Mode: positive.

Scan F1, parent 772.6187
STRONG (over 20%): 86.0964 [C5H12N+], 124.9998 [C2H6O4P+], 184.0733 [C5H15NO4P+]
WEAK (up to 20%): 60.0810 [C3H10N+], 71.0730, 98.9842, 104.1069, 185.0769
Annotation: [M+H]+ of PC O-36:2, C44H86NO7P (rule-based lipid annotation). Retention time: 3.9 min.

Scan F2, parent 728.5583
STRONG (over 20%): 55.0546 [C4H7+], 57.0702 [C4H9+], 67.0544 [C5H7+], 69.0700 [C5H9+], 81.0699 [C6H9+], 95.0855 [C7H11+], 184.0735 [C5H15NO4P+], 339.2892 [C21H39O3+], 390.2769 [C20H41NO4P+]
WEAK (up to 20%): 57.0338 [C3H5O+], 71.0856 [C5H11+], 79.0543 [C6H7+], 83.0855 [C6H11+], 85.1012 [C6H13+], 86.0964 [C5H12N+], 91.0541 [C7H7+], 93.0699 [C7H9+], 97.1012 [C7H13+], 105.0699 [C8H9+], 107.0855 [C8H11+], 109.1012 [C8H13+], 121.1012 [C9H13+], 124.9997 [C2H6O4P+], 135.1170 [C10H15+], 292.3005 [C20H38N+], 337.2736 [C21H37O3+], 365.3044 [C23H41O3+], 587.5386 [C39H71O3+]
Annotation: Composition C41H79NO7P+; not identified further. Retention time: 3.9 min.

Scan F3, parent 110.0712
STRONG (over 20%): 110.0713 [C5H8N3+ precursor]
WEAK (up to 20%): 56.0497 [C3H6N+ (loss of C2H2N2)], 66.0339 [C4H4N+ (loss of CH4N2)], 68.0496 [C4H6N+ (loss of CH2N2)], 69.0448 [C3H5N2+ (loss of C2H3N)], 72.9372, 77.9988, 82.0650, 83.0603 [C4H7N2+ (loss of HCN)], 87.0040, 93.0447 [C5H5N2+ (loss of NH3)], 96.0093
Annotation: Composition C5H8N3+; not identified further. Retention time: 3.9 min.

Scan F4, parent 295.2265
STRONG (over 20%): 55.0546 [C4H7+], 57.0702 [C4H9+], 67.0544 [C5H7+], 69.0700 [C5H9+], 71.0856 [C5H11+], 79.0543 [C6H7+], 81.0699 [C6H9+], 83.0855 [C6H11+], 91.0542 [C7H7+], 93.0699 [C7H9+], 95.0855 [C7H11+], 97.1012 [C7H13+], 105.0699 [C8H9+], 107.0855 [C8H11+], 109.1012 [C8H13+], 119.0856 [C9H11+], 121.1011 [C9H13+], 133.1013 [C10H13+], 135.1168 [C10H15+], 147.1169 [C11H15+], 149.1325 [C11H17+], 151.1118 [C10H15O+], 161.1323 [C12H17+], 179.1429 [C12H19O+], 245.2263, 263.2369, 277.2161 [C18H29O2+ (loss of H2O)]
WEAK (up to 20%): 81.0336 [C5H5O+]
Annotation: Composition C18H31O3+; not identified further. Retention time: 3.9 min.

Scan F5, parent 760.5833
STRONG (over 20%): 86.0964 [C5H12N+], 124.9998 [C2H6O4P+], 184.0733 [C5H15NO4P+]
WEAK (up to 20%): 60.0810 [C3H10N+], 71.0730, 98.9841 [H4O4P+], 104.1069
Annotation: Level 3: PC 34:1 | C42H82NO8P | [M+H]+. Retention time: 3.9 min.

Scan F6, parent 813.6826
STRONG (over 20%): 86.0964 [C5H12N+], 124.9998 [C2H6O4P+], 184.0733 [C5H15NO4P+]
WEAK (up to 20%): 60.0810 [C3H10N+], 71.0730, 98.9842 [H4O4P+], 104.1069, 185.0769
Annotation: sphingomyelin; SM 42:2;O2; C47H93N2O6P; [M+H]+. Retention time: 3.9 min.

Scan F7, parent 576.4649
STRONG (over 20%): 57.0702 [C4H9+], 71.0856 [C5H11+], 105.0006 [C3H5O2S+]
WEAK (up to 20%): 55.0181 [C3H3O+], 55.0546, 58.9952 [C2H3S+], 67.0545 [C5H7+], 69.0700 [C5H9+], 73.0285 [C3H5O2+], 77.0056 [C2H5OS+], 81.0700 [C6H9+], 83.0854 [C6H11+], 85.1012 [C6H13+], 95.0856 [C7H11+], 97.1012 [C7H13+], 109.1012, 111.1168 [C8H15+], 123.0107, 273.1885 [C15H29O2S+], 291.1985 [C15H31O3S+], 345.2103, 531.4081 [C30H59O5S+ (loss of C2H7N)]
Annotation: Ion C32H66NO5S+, likely [M+NH4]+ of C32H62O5S; structure open. Retention time: 3.9 min.
Possible structures for C32H62O5S [M+NH4]+ (probability): CCCCCCCCCCCCCCOC(=O)CCS(=O)CCC(=O)OCCCCCCCCCCCC (in silico) (0.20); something else (0.80)

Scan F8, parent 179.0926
STRONG (over 20%): 76.0216, 95.0603 [C5H7N2+ (loss of C3H4N2O)], 137.0822 [C6H9N4+ (loss of C2H2O)], 179.0935 [C8H11N4O+ precursor]
WEAK (up to 20%): 55.0546 [C4H7+], 56.0134 [C2H2NO+], 67.0544 [C5H7+], 68.0496 [C4H6N+], 69.0448 [C3H5N2+], 70.0652 [C4H8N+], 79.0541 [C6H7+], 81.0699 [C6H9+ (loss of C2H2N4O)], 91.0543, 93.0700, 95.0855, 96.0554 [C4H6N3+ (loss of C4H5NO)], 97.0396 [C4H5N2O+ (loss of C4H6N2)], 97.0761 [C5H9N2+ (loss of C3H2N2O)], 105.0700, 110.0713 [C5H8N3+ (loss of C3H3NO)], 111.0916 [C6H11N2+ (loss of C2N2O)], 119.0857, 120.0553 [C6H6N3+ (loss of C2H5NO)], 133.1016, 136.0871 [C7H10N3+ (loss of HNCO)], 138.1026, 161.0822 [C8H9N4+ (loss of H2O)], 162.1028
Annotation: Best ion formula, uncertain: C8H11N4O+. Retention time: 4.0 min.

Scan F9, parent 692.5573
STRONG (over 20%): 86.0964 [C5H12N+], 184.0734 [C5H15NO4P+]
WEAK (up to 20%): 60.0810 [C3H10N+], 71.0730, 98.9842, 104.1071, 124.9999 [C2H6O4P+]
Annotation: Level 3: PC O-30:0 | C38H78NO7P | [M+H]+. Retention time: 4.0 min.

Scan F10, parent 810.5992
STRONG (over 20%): 86.0964 [C5H12N+], 124.9998 [C2H6O4P+], 184.0733 [C5H15NO4P+]
WEAK (up to 20%): 60.0810 [C3H10N+], 71.0730, 98.9841 [H4O4P+], 104.1069
Annotation: PC 38:4, C46H84NO8P, [M+H]+; phosphatidylcholine by its class-specific fragments. Retention time: 4.0 min.

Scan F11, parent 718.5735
STRONG (over 20%): 86.0964 [C5H12N+], 124.9998 [C2H6O4P+], 184.0734 [C5H15NO4P+]
WEAK (up to 20%): 60.0811 [C3H10N+], 71.0730, 98.9842, 104.1070
Annotation: ether phosphatidylcholine; PC O-32:1; C40H80NO7P; [M+H]+. Retention time: 4.0 min.

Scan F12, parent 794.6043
STRONG (over 20%): 86.0964 [C5H12N+], 124.9998 [C2H6O4P+], 184.0733 [C5H15NO4P+]
WEAK (up to 20%): 60.0810 [C3H10N+], 71.0730, 98.9842, 104.1069
Annotation: Level 3: PC O-38:5 | C46H84NO7P | [M+H]+. Retention time: 4.0 min.

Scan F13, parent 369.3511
STRONG (over 20%): 67.0544 [C5H7+], 69.0700 [C5H9+], 81.0699 [C6H9+], 93.0699 [C7H9+], 95.0856 [C7H11+], 105.0700 [C8H9+], 109.1012 [C8H13+], 135.1169 [C10H15+], 147.1169 [C11H15+], 161.1325 [C12H17+], 369.3516 [C27H45+ precursor]
WEAK (up to 20%): 55.0546 [C4H7+], 57.0702 [C4H9+], 71.0856 [C5H11+], 79.0543 [C6H7+], 83.0855 [C6H11+], 91.0542 [C7H7+], 97.1013 [C7H13+], 107.0856 [C8H11+], 119.0856 [C9H11+], 121.1012 [C9H13+], 123.1169 [C9H15+], 133.1012 [C10H13+], 149.1325 [C11H17+], 175.1483 [C13H19+], 203.1799 [C15H23+], 215.1798 [C16H23+], 243.2109 [C18H27+]
Annotation: Composition C27H45+; not identified further. Retention time: 4.0 min.

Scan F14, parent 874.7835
STRONG (over 20%): 67.0544 [C5H7+], 69.0700 [C5H9+], 79.0543 [C6H7+], 81.0699 [C6H9+], 83.0855 [C6H11+], 86.0964 [C5H12N+], 93.0699 [C7H9+], 95.0855 [C7H11+], 109.1012 [C8H13+], 184.0734 [C9H12O4+•], 575.5032 [C37H67O4+], 577.5179 [C37H69O4+], 601.5184 [C39H69O4+]
WEAK (up to 20%): 71.0856 [C5H11+], 85.1012 [C6H13+], 91.0542 [C7H7+], 97.1012 [C7H13+], 105.0700 [C8H9+], 107.0856 [C8H11+], 119.0855 [C9H11+], 121.1012 [C9H13+], 123.1168 [C9H15+], 124.9999, 133.1013 [C10H13+], 135.1170 [C10H15+], 263.2379 [C18H31O+], 576.5080, 603.5328 [C39H71O4+]
Annotation: The ion is best explained as C55H104NO6+. Retention time: 4.0 min.

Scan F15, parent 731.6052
STRONG (over 20%): 86.0964 [C5H12N+], 124.9999 [C2H6O4P+], 184.0734 [C5H15NO4P+]
WEAK (up to 20%): 60.0811 [C3H10N+], 71.0730, 98.9842 [H4O4P+], 104.1070
Annotation: Fragments are those of a sphingomyelin. Mass fits SM 36:1;O2, C41H83N2O6P, as [M+H]+. Retention time: 4.0 min.

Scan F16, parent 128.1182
STRONG (over 20%): 70.0653 [C4H8N+ (loss of C2H6N2)], 82.0652 [C5H8N+ (loss of CH6N2)], 111.0918 [C6H11N2+ (loss of NH3)]
WEAK (up to 20%): 55.0546 [C4H7+ (loss of C2H7N3)], 57.0451 [C2H5N2+ (loss of C4H9N)], 58.0653, 59.0607 [C2H7N2+ (loss of C4H7N)], 72.0808, 83.0604, 84.0809, 85.0761 [C4H9N2+ (loss of C2H5N)], 86.0602, 100.0757, 128.1183 [C6H14N3+ precursor]
Annotation: Ion C6H14N3+, likely [M+H]+ of C6H13N3; structure open. Retention time: 4.0 min.
Possible structures for C6H13N3 [M+H]+ (probability): 2-(2-methyl-4,5-dihydroimidazol-1-yl)ethanamine, CC1=NCCN1CCN (0.23); (2-methyl-1,4,5,6-tetrahydropyrimidin-6-yl)methanamine, CC1=NCCC(CN)N1 (0.06); 2,6-dimethyl-1,4,5,6-tetrahydropyrimidin-4-amine, CC1=NC(N)CC(C)N1 (0.04); something else (0.67)

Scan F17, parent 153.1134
STRONG (over 20%): 70.0652 [C4H8N+ (loss of C3H5N3)], 83.0491, 95.0603 [C5H7N2+ (loss of C2H6N2)], 110.0713 [C5H8N3+ (loss of C2H5N)], 111.0916 [C6H11N2+ (loss of CH2N2)], 112.0869 [C5H10N3+ (loss of C2H3N)], 136.0870 [C7H10N3+ (loss of NH3)], 153.1134 [C7H13N4+ precursor]
WEAK (up to 20%): 55.0546 [C4H7+ (loss of C3H6N4)], 59.0606 [C2H7N2+ (loss of C5H6N2)], 67.0544 [C5H7+ (loss of C2H6N4)], 68.0496 [C4H6N+ (loss of C3H7N3)], 69.0448 [C3H5N2+ (loss of C4H8N2)], 69.0700 [C5H9+ (loss of C2H4N4)], 71.0604 [C3H7N2+ (loss of C4H6N2)], 72.0808 [C4H10N+ (loss of C3H3N3)], 79.0543, 84.0808 [C5H10N+ (loss of C2H3N3)], 85.0760 [C4H9N2+ (loss of C3H4N2)], 89.0021, 93.0699, 97.0648, 107.0856, 109.0761 [C6H9N2+ (loss of CH4N2)], 110.0350, 111.0796, 112.0179, 126.1027 [C6H12N3+ (loss of HCN)]
Annotation: Composition C7H13N4+; not identified further. Retention time: 4.1 min.

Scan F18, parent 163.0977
STRONG (over 20%): 54.0342 [C3H4N+], 81.0448 [C4H5N2+ (loss of C4H6N2)], 82.0526, 122.0713 [C6H8N3+ (loss of C2H3N)], 123.0791 [C6H9N3+•], 136.0870 [C7H10N3+ (loss of HCN)], 163.0979 [C8H11N4+ precursor]
WEAK (up to 20%): 56.0497 [C3H6N+], 68.0495 [C4H6N+ (loss of C4H5N3)], 79.0542 [C6H7+ (loss of C2H4N4)], 80.0494 [C5H6N+ (loss of C3H5N3)], 81.0698 [C6H9+ (loss of C2H2N4)], 83.0603 [C4H7N2+ (loss of C4H4N2)], 91.0541, 93.0699, 95.0604 [C5H7N2+ (loss of C3H4N2)], 96.0682, 97.0760 [C5H9N2+ (loss of C3H2N2)], 105.0335, 105.0449 [C6H5N2+ (loss of C2H6N2)], 107.0604 [C6H7N2+ (loss of C2H4N2)], 107.0856, 108.0557 [C5H6N3+ (loss of C3H5N)], 109.0761 [C6H9N2+ (loss of C2H2N2)], 120.0557 [C6H6N3+ (loss of C2H5N)], 121.0761 [C7H9N2+ (loss of CH2N2)], 140.0821, 146.0712 [C8H8N3+ (loss of NH3)]
Annotation: Composition C8H11N4+; not identified further. Retention time: 4.1 min.

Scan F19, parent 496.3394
STRONG (over 20%): 86.0964 [C5H12N+], 104.1070 [C5H14NO+], 124.9999 [C2H6O4P+], 184.0734 [C5H15NO4P+], 496.3396 [C24H51NO7P+ precursor]
WEAK (up to 20%): 57.0702, 60.0811 [C3H10N+], 71.0731, 98.9842, 313.2740, 478.3293 [C24H49NO6P+ (loss of H2O)]
Annotation: Level 3: LPC 16:0 | C24H50NO7P | [M+H]+. Branching and the place of the chain on the backbone are not determined. Retention time: 4.1 min.

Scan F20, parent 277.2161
STRONG (over 20%): 55.0546 [C4H7+], 67.0543 [C5H7+], 79.0543 [C6H7+], 81.0699 [C6H9+], 91.0543 [C7H7+], 93.0699 [C7H9+], 95.0856 [C7H11+], 107.0855 [C8H11+], 121.1013 [C9H13+], 135.1168 [C10H15+], 277.2163 [C18H29O2+ precursor]
WEAK (up to 20%): 69.0700 [C5H9+], 71.0857 [C5H11+], 81.0334 [C5H5O+], 83.0854 [C6H11+], 95.0493 [C6H7O+], 99.0803 [C6H11O+], 105.0698 [C8H9+], 109.1016 [C8H13+], 119.0855 [C9H11+], 133.1014 [C10H13+], 147.1166 [C11H15+], 149.1326 [C11H17+], 151.1115 [C10H15O+], 161.1328 [C12H17+], 163.1114 [C11H15O+], 179.1426 [C12H19O+ (loss of C6H10O)], 259.2064 [C18H27O+ (loss of H2O)]
Annotation: Composition C18H29O2+; not identified further. Retention time: 4.1 min.

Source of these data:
Organism or sample type: Mus musculus
MS platform: Q Exactive
Study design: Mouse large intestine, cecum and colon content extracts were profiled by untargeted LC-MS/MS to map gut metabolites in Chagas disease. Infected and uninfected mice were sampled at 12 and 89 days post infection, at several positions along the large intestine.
Health: Chagas disease
Time: 89 days post infection
Material: large intestine tissue
Method: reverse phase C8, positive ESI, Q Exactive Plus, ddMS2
Setting: 7.5 cm from anus
Treatment: Trypanosoma cruzi infection
Data set: Mice GIMap Large-Intestine Positive
